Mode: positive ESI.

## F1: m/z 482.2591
W (up to 8%): [81.067 / 107.084 [C8H11+] / 154.129 / 259.080 [C11H15O7+]]
M (8 to 33%): [87.043 [C4H7O2+] / 97.029 [C5H5O2+] / 115.042 / 133.049 [C5H9O4+] / 135.118 [C10H15+]]
S (over 33%): [153.127 [C10H17O+]]
ID: Ion C21H40NO11+, likely [M+NH4]+ of C21H36O11; structure open. Retention 2.2 min.
Structure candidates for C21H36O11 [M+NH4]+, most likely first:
C=CC1(C)CCC(C(C)(C)OC2OC(COC3OCC(O)(CO)C3O)C(O)C(O)C2O)O1 (13%)
CC1(C)C2CCC(O)(COC3OC(COC4OCC(O)(CO)C4O)C(O)C(O)C3O)C1C2 (4%)
CC1(C)OC2(C)CCC1CC2OC1OC(COC2OCC(O)(CO)C2O)C(O)C(O)C1O (4%)
Linalool oxide D 3-[apiosyl-(1->6)-glucoside], C=CC1(C)CCC(OC2OC(COC3OCC(O)(CO)C3O)C(O)C(O)C2O)C(C)(C)O1 (4%)
other (75%)

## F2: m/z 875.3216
W (up to 8%): [245.084 [C7H17O9+] / 327.124 / 349.099]
M (8 to 33%): [83.048 / 227.071 [C14H11O3+] / 450.162]
S (over 33%): [449.158]
ID: Ion formula C48H52NaO14+; adduct and structure open. Likely class: Coumarins and derivatives. Retention 4.1 min.

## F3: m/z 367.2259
W (up to 8%): [143.085 [C11H11+] / 175.073 / 296.173]
M (8 to 33%): [105.070 [C8H9+] / 117.068 [C9H9+] / 123.044 [C7H7O2+] / 129.071 [C10H9+] / 131.083 / 161.058 [C10H9O2+] / 189.089 [C12H13O2+] / 240.108 / 251.110 / 281.152 [C19H21O2+ (C5H10O lost)] / 311.162 [C20H23O3+ (C4H8 lost)] / 349.219 [C24H29O2+ (H2O lost)] / 367.227 [C24H31O3+ (precursor)]]
S (over 33%): [91.054 [C7H7+] / 227.106 [C15H15O2+] / 239.105 [C16H15O2+] / 293.154 [C20H21O2+ (C4H10O lost)] / 295.169 [C20H23O2+ (C4H8O lost)] / 299.165 [C19H23O3+ (C5H8 lost)]]
ID: Ion formula C24H31O3+; adduct and structure open. Likely class: Stilbenes. Retention 4.0 min.

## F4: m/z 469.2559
W (up to 8%): [167.037 / 196.028 / 211.022 [C9H7O6+] / 469.261 [C28H37O6+ (precursor)]]
M (8 to 33%): [193.012 [C9H5O5+] / 219.173 [C15H23O+] / 251.093 [C13H15O5+]]
S (over 33%): [195.028 [C9H7O5+]]
ID: Ion formula C28H37O6+; adduct and structure open. Likely class: Prenol lipids. Retention 4.4 min.

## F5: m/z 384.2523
W (up to 8%): [130.079 / 189.092 [C12H13O2+] / 240.117 / 265.157 [C19H21O+] / 296.177]
M (8 to 33%): [91.053 [C7H7+] / 105.071 [C8H9+] / 161.064 / 221.109 / 249.165 [C19H21+] / 255.136 [C17H19O2+] / 281.157 / 293.153 / 311.165 [C20H23O3+ (C4H11N lost)] / 349.215 [C24H29O2+ (H2O + NH3 lost)] / 350.221 / 368.225 [C23H30NO3+ (CH4 lost)]]
S (over 33%): [227.105 [C15H15O2+] / 239.105 [C16H15O2+] / 295.168 [C20H23O2+ (C4H11NO lost)] / 299.166 [C19H23O3+ (C5H11N lost)] / 367.228 [C24H31O3+ (NH3 lost)]]
ID: Ion C24H34NO3+, likely [M+NH4]+ of C24H30O3; structure open. Retention 4.0 min.

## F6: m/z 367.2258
W (up to 8%): [117.069 [C9H9+] / 149.061 [C9H9O2+] / 155.083 / 161.059 [C10H9O2+] / 163.078 / 221.099 / 227.109 [C15H15O2+] / 240.111 / 295.170 [C20H23O2+ (C4H8O lost)]]
M (8 to 33%): [92.057 / 105.069 [C8H9+] / 187.074 [C12H11O2+] / 189.092 [C12H13O2+] / 237.084 / 294.156 / 312.170 / 349.217 [C24H29O2+ (H2O lost)] / 367.224 [C24H31O3+ (precursor)]]
S (over 33%): [91.054 [C7H7+] / 239.107 [C16H15O2+] / 293.153 [C20H21O2+ (C4H10O lost)] / 311.165 [C20H23O3+ (C4H8 lost)]]
ID: Ion formula C24H31O3+; adduct and structure open. Likely class: Stilbenes. Retention 3.8 min.
Structure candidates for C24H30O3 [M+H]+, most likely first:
CC(C)=CCc1c(O)cc(CCc2ccccc2)c2c1OC(C(C)(C)O)C2 (10%)
C=C(C)C(O)Cc1c(O)cc(CCc2ccccc2)c(CC=C(C)C)c1O (5%)
other (85%)

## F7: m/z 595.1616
W (up to 8%): [79.052 / 82.035 / 96.894 / 111.081 [C7H11O+] / 123.119 [C9H15+] / 129.054 [C6H9O3+] / 134.031 / 145.028 [C9H5O2+] / 147.118 [C11H15+] / 189.167 / 235.137 / 254.195]
M (8 to 33%): [83.052 / 109.100 [C8H13+] / 153.129 [C10H17O+] / 177.052 / 235.166 [C15H23O2+] / 253.187 / 286.831 / 288.057]
S (over 33%): [85.027 [C4H5O2+] / 287.055 [C15H11O6+]]
ID: Ion formula C27H31O15+; adduct and structure open. Likely class: Flavonoids. Retention 2.3 min.

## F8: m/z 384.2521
W (up to 8%): [92.062 / 104.062 / 117.068 / 141.073 / 147.077 / 174.068 / 191.093 / 227.111 / 265.163 / 294.150 / 300.163 [C18H22NO3+ (C6H12 lost)] / 368.228]
M (8 to 33%): [105.070 [C8H9+] / 209.102 / 225.088 / 295.171 [C20H23O2+ (C4H11NO lost)] / 349.222]
S (over 33%): [91.054 [C7H7+] / 239.108 [C16H15O2+] / 293.154 / 311.163 [C20H23O3+ (C4H11N lost)] / 367.229 [C24H31O3+ (NH3 lost)]]
ID: Ion formula C24H34NO3+; adduct and structure open. Retention 3.9 min.

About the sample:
Acquired on: Maxis II HD Bruker q-TOF
Study design: A spectral library of natural product standards from the NIH NGC collection, analysed by untargeted LC-MS/MS in positive ionization mode. Each run is a pooled well of pure compounds from a 96-well plate, so there are no experimental groups to compare.
Preparation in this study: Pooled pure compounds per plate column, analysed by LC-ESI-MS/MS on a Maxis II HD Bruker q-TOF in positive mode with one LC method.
Run details: run type: standard; material: 2,4-bis(3-methylbut-2-enyl)-5-(2-phenylethyl)benzene-1,3-diol
Study: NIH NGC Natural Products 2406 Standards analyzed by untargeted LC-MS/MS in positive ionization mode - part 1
